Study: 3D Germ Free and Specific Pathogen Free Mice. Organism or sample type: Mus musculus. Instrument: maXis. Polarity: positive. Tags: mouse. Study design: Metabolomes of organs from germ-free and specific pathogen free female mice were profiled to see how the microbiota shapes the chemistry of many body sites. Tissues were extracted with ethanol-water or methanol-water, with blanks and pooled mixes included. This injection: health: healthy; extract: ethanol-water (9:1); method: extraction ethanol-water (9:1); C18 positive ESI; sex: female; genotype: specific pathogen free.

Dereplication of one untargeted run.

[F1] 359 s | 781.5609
5-25%: [392.2851; 375.2644; 356.2632; 338.2675; 337.2535 [C24H33O+]; 309.1239]
25-100%: [391.2829 [C24H39O4+]; 374.2761; 373.2728 [C24H37O3+]; 355.2624 [C24H35O2+]]
Annotation?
Ion formula C48H77O8+; adduct and structure open. Class: Steroids and steroid derivatives. Confidence 0.99.

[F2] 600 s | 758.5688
5-25%: [755.4686; 755.4410; 537.3921 [C28H58O7P+]; 423.2146 [C19H36O8P+]; 310.1628; 255.1715 [C11H28O4P+]; 200.1156; 195.8031; 183.7801]
25-100%: [184.0748 [C12H10NO+]]
Identity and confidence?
PC 34:2, C42H80NO8P, [M+H]+; phosphatidylcholine by its class-specific fragments.

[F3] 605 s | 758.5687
5-25%: [756.5149; 756.1595; 390.3462; 360.1667; 275.7432; 232.9186; 185.0786; 169.1262; 98.9904]
25-100%: [184.0764 [C12H10NO+]]
What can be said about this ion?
[M+H]+ of PC 34:2, C42H80NO8P. Confidence 1.00.

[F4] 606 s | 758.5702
5-25%: [758.5621 [C42H81NO8P+ (precursor)]; 755.4629; 501.0786; 365.2209; 327.1838; 254.0902; 231.0990 [C7H20O6P+]; 229.0789; 185.0790]
25-100%: [184.0760 [C12H10NO+]]
Best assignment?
Likely formula C42H80NO8P ([M+H]+, ion C42H81NO8P+). Class: Glycerophospholipids. Confidence 0.98.
